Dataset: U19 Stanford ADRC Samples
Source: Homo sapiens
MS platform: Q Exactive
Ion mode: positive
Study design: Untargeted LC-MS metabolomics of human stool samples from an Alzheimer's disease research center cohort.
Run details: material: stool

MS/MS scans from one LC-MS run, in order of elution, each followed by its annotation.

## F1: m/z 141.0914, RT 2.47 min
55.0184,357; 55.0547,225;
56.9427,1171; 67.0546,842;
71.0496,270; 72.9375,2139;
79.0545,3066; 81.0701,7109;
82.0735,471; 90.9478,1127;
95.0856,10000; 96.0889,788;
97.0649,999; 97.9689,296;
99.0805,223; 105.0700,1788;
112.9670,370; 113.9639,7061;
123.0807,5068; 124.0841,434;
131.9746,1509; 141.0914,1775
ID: The ion is C8H13O2+.
Assigned peaks: 141.0914 C8H13O2+ precursor; 123.0807 C8H11O+ (loss of H2O); 105.0700 C8H9+ (loss of 2 H2O); 97.0649 C6H9O+ (loss of C2H4O); 95.0856 C7H11+ (loss of CH2O2); 81.0701 C6H9+ (loss of C2H4O2); 79.0545 C6H7+ (loss of C2H6O2); 67.0546 C5H7+ (loss of C3H6O2)

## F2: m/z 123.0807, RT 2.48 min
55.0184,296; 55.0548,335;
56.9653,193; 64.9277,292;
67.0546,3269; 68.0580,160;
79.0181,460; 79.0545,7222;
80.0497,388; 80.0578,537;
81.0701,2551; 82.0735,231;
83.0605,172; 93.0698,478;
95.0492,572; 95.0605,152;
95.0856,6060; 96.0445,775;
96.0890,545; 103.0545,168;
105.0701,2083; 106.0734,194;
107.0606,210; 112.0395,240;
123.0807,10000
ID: The ion is C8H11O+.
Assigned peaks: 123.0807 C8H11O+ precursor; 105.0701 C8H9+ (loss of H2O); 95.0856 C7H11+ (loss of CO); 95.0492 C6H7O+ (loss of C2H4); 93.0698 C7H9+ (loss of CH2O); 81.0701 C6H9+ (loss of C2H2O); 79.0545 C6H7+ (loss of C2H4O); 79.0181 C5H3O+ (loss of C3H8); 67.0546 C5H7+ (loss of C3H4O); 55.0548 C4H7+ (loss of C4H4O); 55.0184 C3H3O+ (loss of C5H8)

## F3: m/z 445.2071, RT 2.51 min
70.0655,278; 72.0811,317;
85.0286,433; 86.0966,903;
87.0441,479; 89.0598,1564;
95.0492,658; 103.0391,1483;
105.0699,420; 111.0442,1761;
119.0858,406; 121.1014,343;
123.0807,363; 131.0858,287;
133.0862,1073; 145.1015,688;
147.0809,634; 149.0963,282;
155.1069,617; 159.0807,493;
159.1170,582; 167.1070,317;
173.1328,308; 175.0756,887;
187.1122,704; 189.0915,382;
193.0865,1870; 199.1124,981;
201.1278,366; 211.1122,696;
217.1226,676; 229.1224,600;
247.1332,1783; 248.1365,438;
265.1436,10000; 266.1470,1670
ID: Level 3: C21H32O10 | [M+H]+ | CC(C=CC1(O)C2(C)COC1(C)CC(OC1OC(CO)C(O)C(O)C1O)C2)=CC(=O)O or isomer. Compound class: Prenol lipids.
Assigned peaks: 265.1436 C15H21O4+; 247.1332 C15H19O3+; 229.1224 C15H17O2+; 217.1226 C14H17O2+; 211.1122 C15H15O+; 201.1278 C14H17O+; 199.1124 C14H15O+; 193.0865 C11H13O3+; 189.0915 C12H13O2+; 187.1122 C13H15O+; 175.0756 C11H11O2+; 173.1328 C13H17+; 159.1170 C12H15+; 159.0807 C11H11O+; 147.0809 C10H11O+; 145.1015 C11H13+; 131.0858 C10H11+; 123.0807 C8H11O+; 121.1014 C9H13+; 119.0858 C9H11+; 111.0442 C6H7O2+; 105.0699 C8H9+; 95.0492 C6H7O+; 85.0286 C4H5O2+

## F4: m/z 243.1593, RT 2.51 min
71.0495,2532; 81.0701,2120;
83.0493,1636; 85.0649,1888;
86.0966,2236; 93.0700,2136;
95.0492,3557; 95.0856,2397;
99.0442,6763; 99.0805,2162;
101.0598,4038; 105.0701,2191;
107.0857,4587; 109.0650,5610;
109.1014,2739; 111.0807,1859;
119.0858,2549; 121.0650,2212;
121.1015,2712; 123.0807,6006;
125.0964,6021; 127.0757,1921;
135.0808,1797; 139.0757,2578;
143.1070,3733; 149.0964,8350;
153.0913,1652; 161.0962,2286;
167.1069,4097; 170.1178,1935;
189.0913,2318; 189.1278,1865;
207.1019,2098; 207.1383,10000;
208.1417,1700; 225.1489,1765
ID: Ion C13H23O4+; neutral C13H22O4, RDBE 3; structure open.
Assigned peaks: 225.1489 C13H21O3+ (loss of H2O); 207.1383 C13H19O2+ (loss of 2 H2O); 189.1278 C13H17O+ (loss of 3 H2O); 167.1069 C10H15O2+ (loss of C3H8O2); 161.0962 C11H13O+ (loss of C2H10O3); 153.0913 C9H13O2+ (loss of C4H10O2); 149.0964 C10H13O+ (loss of C3H10O3); 143.1070 C8H15O2+; 139.0757 C8H11O2+; 127.0757 C7H11O2+; 125.0964 C8H13O+; 123.0807 C8H11O+; 121.1015 C9H13+; 121.0650 C8H9O+; 119.0858 C9H11+; 111.0807 C7H11O+; 109.1014 C8H13+; 109.0650 C7H9O+; 107.0857 C8H11+; 105.0701 C8H9+; 101.0598 C5H9O2+; 99.0805 C6H11O+; 99.0442 C5H7O2+; 95.0856 C7H11+; 95.0492 C6H7O+; 93.0700 C7H9+; 85.0649 C5H9O+; 83.0493 C5H7O+; 81.0701 C6H9+; 71.0495 C4H7O+

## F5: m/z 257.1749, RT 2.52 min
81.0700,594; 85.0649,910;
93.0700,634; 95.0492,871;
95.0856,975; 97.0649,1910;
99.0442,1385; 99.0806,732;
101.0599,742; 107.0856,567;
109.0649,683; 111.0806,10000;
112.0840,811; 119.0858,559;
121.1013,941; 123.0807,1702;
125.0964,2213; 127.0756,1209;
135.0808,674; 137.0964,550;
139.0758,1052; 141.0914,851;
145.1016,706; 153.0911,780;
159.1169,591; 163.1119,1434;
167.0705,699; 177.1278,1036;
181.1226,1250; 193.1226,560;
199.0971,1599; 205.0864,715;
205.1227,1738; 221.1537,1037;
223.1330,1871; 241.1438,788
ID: The ion is C14H25O4+.
Assigned peaks: 241.1438 C13H21O4+ (loss of CH4); 223.1330 C13H19O3+ (loss of CH6O); 221.1537 C14H21O2+ (loss of 2 H2O); 205.1227 C13H17O2+ (loss of CH8O2); 199.0971 C10H15O4+ (loss of C4H10); 193.1226 C12H17O2+ (loss of C2H8O2); 181.1226 C11H17O2+ (loss of C3H8O2); 177.1278 C12H17O+ (loss of C2H8O3); 163.1119 C11H15O+ (loss of C3H10O3); 159.1169 C12H15+ (loss of C2H10O4); 153.0911 C9H13O2+; 145.1016 C11H13+; 141.0914 C8H13O2+; 139.0758 C8H11O2+; 137.0964 C9H13O+; 135.0808 C9H11O+; 127.0756 C7H11O2+; 125.0964 C8H13O+; 123.0807 C8H11O+; 121.1013 C9H13+; 119.0858 C9H11+; 111.0806 C7H11O+; 109.0649 C7H9O+; 107.0856 C8H11+; 101.0599 C5H9O2+; 99.0806 C6H11O+; 99.0442 C5H7O2+; 97.0649 C6H9O+; 95.0856 C7H11+; 95.0492 C6H7O+; 93.0700 C7H9+; 85.0649 C5H9O+; 81.0700 C6H9+

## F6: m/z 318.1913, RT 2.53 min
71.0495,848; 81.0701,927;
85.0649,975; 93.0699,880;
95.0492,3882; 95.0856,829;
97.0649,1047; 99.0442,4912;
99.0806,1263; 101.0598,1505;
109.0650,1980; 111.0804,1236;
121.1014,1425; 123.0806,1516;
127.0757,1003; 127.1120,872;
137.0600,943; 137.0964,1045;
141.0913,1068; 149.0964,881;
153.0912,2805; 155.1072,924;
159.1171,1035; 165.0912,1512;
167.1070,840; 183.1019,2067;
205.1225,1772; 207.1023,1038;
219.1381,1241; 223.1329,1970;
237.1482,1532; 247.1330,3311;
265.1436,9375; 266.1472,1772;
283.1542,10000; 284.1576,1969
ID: C15H28NO6+; most likely C15H24O6 as [M+NH4]+. No structure assigned.
Assigned peaks: 283.1542 C15H23O5+ (loss of H2O + NH3); 265.1436 C15H21O4+ (loss of 2 H2O + NH3); 247.1330 C15H19O3+ (loss of H9NO3); 237.1482 C14H21O3+ (loss of CH7NO3); 223.1329 C13H19O3+ (loss of C2H9NO3); 219.1381 C14H19O2+ (loss of CH9NO4); 207.1023 C12H15O3+; 205.1225 C13H17O2+; 183.1019 C10H15O3+; 167.1070 C10H15O2+; 165.0912 C10H13O2+; 159.1171 C12H15+; 155.1072 C9H15O2+; 153.0912 C9H13O2+; 149.0964 C10H13O+; 141.0913 C8H13O2+; 137.0964 C9H13O+; 137.0600 C8H9O2+; 127.1120 C8H15O+; 127.0757 C7H11O2+; 123.0806 C8H11O+; 121.1014 C9H13+; 111.0804 C7H11O+; 109.0650 C7H9O+; 101.0598 C5H9O2+; 99.0806 C6H11O+; 99.0442 C5H7O2+; 97.0649 C6H9O+; 95.0856 C7H11+; 95.0492 C6H7O+; 93.0699 C7H9+; 85.0649 C5H9O+; 81.0701 C6H9+; 71.0495 C4H7O+

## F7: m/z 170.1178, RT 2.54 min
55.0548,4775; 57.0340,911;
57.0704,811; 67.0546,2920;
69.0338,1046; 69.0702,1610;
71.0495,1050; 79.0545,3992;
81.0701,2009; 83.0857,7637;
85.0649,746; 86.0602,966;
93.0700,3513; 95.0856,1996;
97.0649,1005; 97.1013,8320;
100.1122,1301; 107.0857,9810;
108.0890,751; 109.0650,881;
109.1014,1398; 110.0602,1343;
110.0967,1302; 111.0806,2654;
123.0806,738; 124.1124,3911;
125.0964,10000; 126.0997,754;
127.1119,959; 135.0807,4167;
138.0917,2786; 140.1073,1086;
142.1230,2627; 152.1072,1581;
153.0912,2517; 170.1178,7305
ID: The ion is C9H16NO2+.
Assigned peaks: 170.1178 C9H16NO2+ precursor; 153.0912 C9H13O2+ (loss of NH3); 152.1072 C9H14NO+ (loss of H2O); 142.1230 C8H16NO+ (loss of CO); 140.1073 C8H14NO+ (loss of CH2O); 138.0917 C8H12NO+ (loss of CH4O); 135.0807 C9H11O+ (loss of H2O + NH3); 127.1119 C8H15O+ (loss of HNCO); 125.0964 C8H13O+ (loss of CH3NO); 124.1124 C8H14N+ (loss of CH2O2); 123.0806 C8H11O+ (loss of CH5NO); 111.0806 C7H11O+ (loss of C2H5NO); 110.0967 C7H12N+ (loss of C2H4O2); 110.0602 C6H8NO+ (loss of C3H8O); 109.1014 C8H13+ (loss of CH3NO2); 109.0650 C7H9O+ (loss of C2H7NO); 107.0857 C8H11+ (loss of CH5NO2); 100.1122 C6H14N+ (loss of C3H2O2); 97.1013 C7H13+ (loss of C2H3NO2); 97.0649 C6H9O+ (loss of C3H7NO); 95.0856 C7H11+ (loss of C2H5NO2); 93.0700 C7H9+ (loss of C2H7NO2); 86.0602 C4H8NO+ (loss of C5H8O); 85.0649 C5H9O+ (loss of C4H7NO); 83.0857 C6H11+ (loss of C3H5NO2); 81.0701 C6H9+ (loss of C3H7NO2); 79.0545 C6H7+ (loss of C3H9NO2); 71.0495 C4H7O+ (loss of C5H9NO); 69.0702 C5H9+; 69.0338 C4H5O+; 67.0546 C5H7+; 57.0704 C4H9+; 57.0340 C3H5O+; 55.0548 C4H7+

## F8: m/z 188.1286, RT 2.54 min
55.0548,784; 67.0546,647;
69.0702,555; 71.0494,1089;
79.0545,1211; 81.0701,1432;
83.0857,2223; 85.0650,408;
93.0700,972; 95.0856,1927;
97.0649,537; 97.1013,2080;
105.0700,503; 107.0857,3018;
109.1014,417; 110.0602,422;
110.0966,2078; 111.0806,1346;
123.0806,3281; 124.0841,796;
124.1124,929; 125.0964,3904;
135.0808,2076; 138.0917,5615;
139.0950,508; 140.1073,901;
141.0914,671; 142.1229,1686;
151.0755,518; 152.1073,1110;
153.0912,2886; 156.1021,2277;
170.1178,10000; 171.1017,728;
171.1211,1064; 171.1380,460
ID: The ion is C9H18NO3+.
Assigned peaks: 171.1017 C9H15O3+ (loss of NH3); 170.1178 C9H16NO2+ (loss of H2O); 156.1021 C8H14NO2+ (loss of CH4O); 153.0912 C9H13O2+ (loss of H2O + NH3); 152.1073 C9H14NO+ (loss of 2 H2O); 142.1229 C8H16NO+ (loss of CH2O2); 141.0914 C8H13O2+ (loss of CH5NO); 140.1073 C8H14NO+ (loss of CH4O2); 138.0917 C8H12NO+ (loss of CH6O2); 135.0808 C9H11O+ (loss of 2 H2O + NH3); 125.0964 C8H13O+ (loss of CH5NO2); 124.1124 C8H14N+ (loss of CH2O2 + H2O); 123.0806 C8H11O+ (loss of CH7NO2); 111.0806 C7H11O+ (loss of C2H7NO2); 110.0966 C7H12N+ (loss of C2H6O3); 110.0602 C6H8NO+ (loss of C3H10O2); 109.1014 C8H13+ (loss of CH5NO3); 107.0857 C8H11+ (loss of CH7NO3); 105.0700 C8H9+ (loss of CH9NO3); 97.1013 C7H13+ (loss of C2H5NO3); 97.0649 C6H9O+ (loss of C3H9NO2); 95.0856 C7H11+ (loss of C2H7NO3); 93.0700 C7H9+ (loss of C2H9NO3); 85.0650 C5H9O+; 83.0857 C6H11+; 81.0701 C6H9+; 79.0545 C6H7+; 71.0494 C4H7O+; 69.0702 C5H9+; 67.0546 C5H7+; 55.0548 C4H7+

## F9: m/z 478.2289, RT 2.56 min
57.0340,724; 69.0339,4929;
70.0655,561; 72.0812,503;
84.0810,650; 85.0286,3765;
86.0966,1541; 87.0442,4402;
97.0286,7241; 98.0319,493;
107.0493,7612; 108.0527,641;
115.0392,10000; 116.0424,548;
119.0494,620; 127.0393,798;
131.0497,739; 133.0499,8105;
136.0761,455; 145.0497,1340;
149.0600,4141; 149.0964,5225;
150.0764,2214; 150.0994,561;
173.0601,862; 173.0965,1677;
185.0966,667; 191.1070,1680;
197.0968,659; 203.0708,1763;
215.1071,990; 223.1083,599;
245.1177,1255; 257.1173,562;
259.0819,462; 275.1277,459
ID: The ion is C21H36NO11+. Class: Fatty Acyls.
Assigned peaks: 259.0819 C11H15O7+; 257.1173 C16H17O3+; 245.1177 C15H17O3+; 215.1071 C14H15O2+; 203.0708 C12H11O3+; 197.0968 C14H13O+; 191.1070 C12H15O2+; 185.0966 C13H13O+; 173.0965 C12H13O+; 173.0601 C11H9O2+; 150.0764 C5H12NO4+; 149.0964 C10H13O+; 149.0600 C9H9O2+; 145.0497 C6H9O4+; 133.0499 C5H9O4+; 131.0497 C9H7O+; 127.0393 C6H7O3+; 119.0494 C8H7O+; 115.0392 C5H7O3+; 107.0493 C7H7O+; 97.0286 C5H5O2+; 87.0442 C4H7O2+; 85.0286 C4H5O2+; 69.0339 C4H5O+; 57.0340 C3H5O+

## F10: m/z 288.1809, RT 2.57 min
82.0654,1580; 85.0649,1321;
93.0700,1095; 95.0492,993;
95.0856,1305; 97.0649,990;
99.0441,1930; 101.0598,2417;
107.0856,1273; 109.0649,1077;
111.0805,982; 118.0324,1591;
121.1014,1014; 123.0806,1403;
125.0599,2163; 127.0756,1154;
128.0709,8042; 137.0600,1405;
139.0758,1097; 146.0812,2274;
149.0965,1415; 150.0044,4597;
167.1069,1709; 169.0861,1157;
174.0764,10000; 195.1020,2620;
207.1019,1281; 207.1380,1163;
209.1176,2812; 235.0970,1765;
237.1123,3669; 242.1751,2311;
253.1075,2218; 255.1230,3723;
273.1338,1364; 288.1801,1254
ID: The ion is C14H26NO5+. Class: Carboxylic acids and derivatives.
Assigned peaks: 288.1801 C14H26NO5+ precursor; 242.1751 C13H24NO3+ (loss of CH2O2); 209.1176 C12H17O3+ (loss of C2H9NO2); 207.1380 C13H19O2+ (loss of CH7NO3); 207.1019 C12H15O3+ (loss of C2H11NO2); 195.1020 C11H15O3+ (loss of C3H11NO2); 174.0764 C7H12NO4+; 169.0861 C9H13O3+; 167.1069 C10H15O2+; 149.0965 C10H13O+; 146.0812 C6H12NO3+; 139.0758 C8H11O2+; 137.0600 C8H9O2+; 128.0709 C6H10NO2+; 127.0756 C7H11O2+; 125.0599 C7H9O2+; 123.0806 C8H11O+; 121.1014 C9H13+; 111.0805 C7H11O+; 109.0649 C7H9O+; 107.0856 C8H11+; 101.0598 C5H9O2+; 99.0441 C5H7O2+; 97.0649 C6H9O+; 95.0856 C7H11+; 95.0492 C6H7O+; 93.0700 C7H9+; 85.0649 C5H9O+; 82.0654 C5H8N+

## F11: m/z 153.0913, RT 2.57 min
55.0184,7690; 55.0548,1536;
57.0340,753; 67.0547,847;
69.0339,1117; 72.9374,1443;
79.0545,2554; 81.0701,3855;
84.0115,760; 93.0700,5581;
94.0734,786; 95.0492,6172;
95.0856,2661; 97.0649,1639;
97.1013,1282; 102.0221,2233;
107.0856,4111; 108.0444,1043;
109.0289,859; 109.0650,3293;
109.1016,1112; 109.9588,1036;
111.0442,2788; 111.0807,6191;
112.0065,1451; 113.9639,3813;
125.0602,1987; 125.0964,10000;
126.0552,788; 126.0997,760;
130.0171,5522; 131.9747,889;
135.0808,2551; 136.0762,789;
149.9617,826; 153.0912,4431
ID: The ion is C9H13O2+. May be an in-source fragment of F6.
Assigned peaks: 153.0912 C9H13O2+ precursor; 135.0808 C9H11O+ (loss of H2O); 125.0964 C8H13O+ (loss of CO); 125.0602 C7H9O2+ (loss of C2H4); 111.0807 C7H11O+ (loss of C2H2O); 111.0442 C6H7O2+ (loss of C3H6); 109.1016 C8H13+ (loss of CO2); 109.0650 C7H9O+ (loss of C2H4O); 109.0289 C6H5O2+ (loss of C3H8); 107.0856 C8H11+ (loss of CH2O2); 97.1013 C7H13+ (loss of C2O2); 97.0649 C6H9O+ (loss of C3H4O); 95.0856 C7H11+ (loss of C2H2O2); 95.0492 C6H7O+ (loss of C3H6O); 93.0700 C7H9+ (loss of C2H4O2); 81.0701 C6H9+ (loss of C3H4O2); 79.0545 C6H7+ (loss of C3H6O2); 69.0339 C4H5O+ (loss of C5H8O); 67.0547 C5H7+ (loss of C4H6O2); 57.0340 C3H5O+ (loss of C6H8O); 55.0548 C4H7+ (loss of C5H6O2); 55.0184 C3H3O+ (loss of C6H10O)

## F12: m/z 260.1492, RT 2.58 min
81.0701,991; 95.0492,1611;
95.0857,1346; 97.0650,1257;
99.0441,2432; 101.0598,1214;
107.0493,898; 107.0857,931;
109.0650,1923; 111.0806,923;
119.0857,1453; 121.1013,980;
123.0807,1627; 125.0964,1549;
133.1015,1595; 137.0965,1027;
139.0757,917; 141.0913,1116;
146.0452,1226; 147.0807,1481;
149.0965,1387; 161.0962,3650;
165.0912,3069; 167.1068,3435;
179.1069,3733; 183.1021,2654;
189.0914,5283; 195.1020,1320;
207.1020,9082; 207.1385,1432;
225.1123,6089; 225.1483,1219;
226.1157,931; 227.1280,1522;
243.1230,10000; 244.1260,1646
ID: C12H22NO5+; most likely C12H18O5 as [M+NH4]+. No structure assigned.
Assigned peaks: 243.1230 C12H19O5+ (loss of NH3); 225.1123 C12H17O4+ (loss of H2O + NH3); 207.1020 C12H15O3+ (loss of 2 H2O + NH3); 195.1020 C11H15O3+ (loss of CH7NO2); 189.0914 C12H13O2+ (loss of H9NO3); 183.1021 C10H15O3+ (loss of C2H7NO2); 179.1069 C11H15O2+ (loss of CH7NO3); 167.1068 C10H15O2+ (loss of C2H7NO3); 165.0912 C10H13O2+ (loss of C2H9NO3); 161.0962 C11H13O+ (loss of CH9NO4); 149.0965 C10H13O+; 147.0807 C10H11O+; 141.0913 C8H13O2+; 139.0757 C8H11O2+; 137.0965 C9H13O+; 133.1015 C10H13+; 125.0964 C8H13O+; 123.0807 C8H11O+; 121.1013 C9H13+; 119.0857 C9H11+; 111.0806 C7H11O+; 109.0650 C7H9O+; 107.0857 C8H11+; 107.0493 C7H7O+; 101.0598 C5H9O2+; 99.0441 C5H7O2+; 97.0650 C6H9O+; 95.0857 C7H11+; 95.0492 C6H7O+; 81.0701 C6H9+

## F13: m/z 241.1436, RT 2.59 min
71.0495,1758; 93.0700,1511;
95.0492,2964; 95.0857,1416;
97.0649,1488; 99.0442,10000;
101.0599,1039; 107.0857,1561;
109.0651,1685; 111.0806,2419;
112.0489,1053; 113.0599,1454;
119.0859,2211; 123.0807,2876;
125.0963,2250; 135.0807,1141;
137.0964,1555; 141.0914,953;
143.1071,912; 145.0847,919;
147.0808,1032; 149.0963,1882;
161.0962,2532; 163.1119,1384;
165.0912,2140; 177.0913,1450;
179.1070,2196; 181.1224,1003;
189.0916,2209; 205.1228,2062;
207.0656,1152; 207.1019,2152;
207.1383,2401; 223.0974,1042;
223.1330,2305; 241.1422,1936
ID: The ion is C13H21O4+.
Assigned peaks: 241.1422 C13H21O4+ precursor; 223.1330 C13H19O3+ (loss of H2O); 207.1019 C12H15O3+ (loss of CH6O); 205.1228 C13H17O2+ (loss of 2 H2O); 189.0916 C12H13O2+ (loss of CH8O2); 181.1224 C11H17O2+ (loss of C2H4O2); 179.1070 C11H15O2+ (loss of C2H6O2); 177.0913 C11H13O2+ (loss of C2H8O2); 165.0912 C10H13O2+ (loss of C3H8O2); 163.1119 C11H15O+ (loss of C2H6O3); 161.0962 C11H13O+ (loss of C2H8O3); 149.0963 C10H13O+ (loss of C3H8O3); 147.0808 C10H11O+ (loss of C3H10O3); 143.1071 C8H15O2+ (loss of C5H6O2); 141.0914 C8H13O2+; 137.0964 C9H13O+; 135.0807 C9H11O+; 125.0963 C8H13O+; 123.0807 C8H11O+; 119.0859 C9H11+; 113.0599 C6H9O2+; 111.0806 C7H11O+; 109.0651 C7H9O+; 107.0857 C8H11+; 101.0599 C5H9O2+; 99.0442 C5H7O2+; 97.0649 C6H9O+; 95.0857 C7H11+; 95.0492 C6H7O+; 93.0700 C7H9+; 71.0495 C4H7O+

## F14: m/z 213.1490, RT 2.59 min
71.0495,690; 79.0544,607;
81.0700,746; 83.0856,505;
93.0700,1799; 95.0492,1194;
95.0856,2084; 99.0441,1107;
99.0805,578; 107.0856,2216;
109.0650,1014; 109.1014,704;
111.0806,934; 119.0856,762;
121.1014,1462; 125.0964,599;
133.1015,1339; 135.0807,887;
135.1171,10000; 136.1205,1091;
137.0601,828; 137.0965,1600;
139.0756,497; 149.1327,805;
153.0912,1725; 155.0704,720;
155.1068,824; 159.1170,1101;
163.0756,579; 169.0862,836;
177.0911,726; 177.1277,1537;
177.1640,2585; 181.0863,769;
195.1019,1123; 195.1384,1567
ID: The ion is C12H21O3+.
Assigned peaks: 195.1384 C12H19O2+ (loss of H2O); 177.1277 C12H17O+ (loss of 2 H2O); 169.0862 C9H13O3+ (loss of C3H8); 159.1170 C12H15+ (loss of 3 H2O); 155.1068 C9H15O2+ (loss of C3H6O); 155.0704 C8H11O3+ (loss of C4H10); 153.0912 C9H13O2+ (loss of C3H8O); 149.1327 C11H17+ (loss of CH2O2 + H2O); 139.0756 C8H11O2+ (loss of C4H10O); 137.0965 C9H13O+ (loss of C3H8O2); 135.1171 C10H15+ (loss of C2H6O3); 135.0807 C9H11O+ (loss of C3H10O2); 133.1015 C10H13+ (loss of C2H8O3); 125.0964 C8H13O+ (loss of C4H8O2); 121.1014 C9H13+ (loss of C3H8O3); 119.0856 C9H11+ (loss of C3H10O3); 111.0806 C7H11O+; 109.1014 C8H13+; 109.0650 C7H9O+; 107.0856 C8H11+; 99.0805 C6H11O+; 99.0441 C5H7O2+; 95.0856 C7H11+; 95.0492 C6H7O+; 93.0700 C7H9+; 83.0856 C6H11+; 81.0700 C6H9+; 79.0544 C6H7+; 71.0495 C4H7O+

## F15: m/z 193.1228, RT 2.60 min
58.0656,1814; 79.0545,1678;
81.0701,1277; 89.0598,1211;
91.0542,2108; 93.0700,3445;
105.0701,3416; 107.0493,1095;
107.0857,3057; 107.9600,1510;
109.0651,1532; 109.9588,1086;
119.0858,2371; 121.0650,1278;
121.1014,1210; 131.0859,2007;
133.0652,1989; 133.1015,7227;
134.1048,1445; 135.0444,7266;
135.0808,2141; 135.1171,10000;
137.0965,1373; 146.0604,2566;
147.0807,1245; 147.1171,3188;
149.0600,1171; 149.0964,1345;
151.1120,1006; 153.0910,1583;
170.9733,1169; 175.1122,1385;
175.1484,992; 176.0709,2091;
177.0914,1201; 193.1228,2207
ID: The ion is C12H17O2+.
Assigned peaks: 193.1228 C12H17O2+ precursor; 177.0914 C11H13O2+ (loss of CH4); 175.1122 C12H15O+ (loss of H2O); 153.0910 C9H13O2+ (loss of C3H4); 151.1120 C10H15O+ (loss of C2H2O); 149.0964 C10H13O+ (loss of C2H4O); 149.0600 C9H9O2+ (loss of C3H8); 147.1171 C11H15+ (loss of CH2O2); 147.0807 C10H11O+ (loss of C2H6O); 137.0965 C9H13O+ (loss of C3H4O); 135.1171 C10H15+ (loss of C2H2O2); 135.0808 C9H11O+ (loss of C3H6O); 135.0444 C8H7O2+ (loss of C4H10); 133.1015 C10H13+ (loss of C2H4O2); 133.0652 C9H9O+ (loss of C3H8O); 131.0859 C10H11+ (loss of C2H6O2); 121.1014 C9H13+ (loss of C3H4O2); 121.0650 C8H9O+ (loss of C4H8O); 119.0858 C9H11+ (loss of C3H6O2); 109.0651 C7H9O+ (loss of C5H8O); 107.0857 C8H11+ (loss of C4H6O2); 107.0493 C7H7O+ (loss of C5H10O); 105.0701 C8H9+ (loss of C4H8O2); 93.0700 C7H9+; 91.0542 C7H7+; 81.0701 C6H9+; 79.0545 C6H7+

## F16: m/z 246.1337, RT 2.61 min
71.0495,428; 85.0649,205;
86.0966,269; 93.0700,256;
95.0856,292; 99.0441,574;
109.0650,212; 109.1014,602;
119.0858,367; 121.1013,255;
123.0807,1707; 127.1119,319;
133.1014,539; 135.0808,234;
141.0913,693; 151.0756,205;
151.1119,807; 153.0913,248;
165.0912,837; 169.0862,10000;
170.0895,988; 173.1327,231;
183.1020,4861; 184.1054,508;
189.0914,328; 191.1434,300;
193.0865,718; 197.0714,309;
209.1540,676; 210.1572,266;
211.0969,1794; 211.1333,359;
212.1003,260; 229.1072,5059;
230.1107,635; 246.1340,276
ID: The ion is C11H20NO5+.
Assigned peaks: 246.1340 C11H20NO5+ precursor; 229.1072 C11H17O5+ (loss of NH3); 211.0969 C11H15O4+ (loss of H2O + NH3); 193.0865 C11H13O3+ (loss of 2 H2O + NH3); 183.1020 C10H15O3+ (loss of CH5NO2); 169.0862 C9H13O3+ (loss of C2H7NO2); 165.0912 C10H13O2+ (loss of CH7NO3); 151.1119 C10H15O+ (loss of CH5NO4); 141.0913 C8H13O2+; 133.1014 C10H13+; 123.0807 C8H11O+; 109.1014 C8H13+; 99.0441 C5H7O2+; 71.0495 C4H7O+

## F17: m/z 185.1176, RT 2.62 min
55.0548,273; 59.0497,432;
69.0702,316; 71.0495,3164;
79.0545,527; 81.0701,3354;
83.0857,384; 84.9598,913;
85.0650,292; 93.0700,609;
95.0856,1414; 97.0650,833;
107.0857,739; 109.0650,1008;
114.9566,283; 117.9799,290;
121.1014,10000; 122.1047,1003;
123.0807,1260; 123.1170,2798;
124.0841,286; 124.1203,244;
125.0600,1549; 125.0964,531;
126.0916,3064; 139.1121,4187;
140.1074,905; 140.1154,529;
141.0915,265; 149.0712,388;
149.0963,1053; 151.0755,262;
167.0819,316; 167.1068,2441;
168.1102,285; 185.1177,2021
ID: C10H17O3+; most likely C10H16O3 as [M+H]+. No structure assigned.
Assigned peaks: 185.1177 C10H17O3+ precursor; 167.1068 C10H15O2+ (loss of H2O); 149.0963 C10H13O+ (loss of 2 H2O); 139.1121 C9H15O+ (loss of CH2O2); 125.0964 C8H13O+ (loss of C2H4O2); 125.0600 C7H9O2+ (loss of C3H8O); 123.1170 C9H15+ (loss of CH2O3); 123.0807 C8H11O+ (loss of C2H6O2); 121.1014 C9H13+ (loss of CH2O2 + H2O); 109.0650 C7H9O+ (loss of C3H8O2); 107.0857 C8H11+ (loss of C2H6O3); 97.0650 C6H9O+ (loss of C4H8O2); 95.0856 C7H11+ (loss of C3H6O3); 93.0700 C7H9+ (loss of C3H8O3); 81.0701 C6H9+; 79.0545 C6H7+; 71.0495 C4H7O+; 59.0497 C3H7O+

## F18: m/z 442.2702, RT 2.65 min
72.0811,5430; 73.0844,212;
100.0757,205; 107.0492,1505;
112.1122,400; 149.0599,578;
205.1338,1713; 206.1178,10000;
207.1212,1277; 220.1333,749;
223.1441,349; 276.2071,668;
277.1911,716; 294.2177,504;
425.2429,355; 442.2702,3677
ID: C25H36N3O4+; most likely C25H35N3O4 as [M+H]+. No structure assigned. Class: Phenols.
Assigned peaks: 442.2702 C25H36N3O4+ precursor; 294.2177 C16H28N3O2+; 277.1911 C16H25N2O2+; 276.2071 C16H26N3O+; 220.1333 C13H18NO2+; 206.1178 C12H16NO2+; 205.1338 C12H17N2O+; 149.0599 C9H9O2+; 107.0492 C7H7O+; 72.0811 C4H10N+
Structure candidates for C25H35N3O4 [M+H]+, most likely first: NCCCCN(CCCNC(=O)CCc1ccc(O)cc1)C(=O)CCc1ccc(O)cc1 (in silico), p=17%; O=C(CCc1ccc(O)cc1)NCCCCNCCCNC(=O)CCc1ccc(O)cc1 (in silico), p=3%; none of these, p=80%
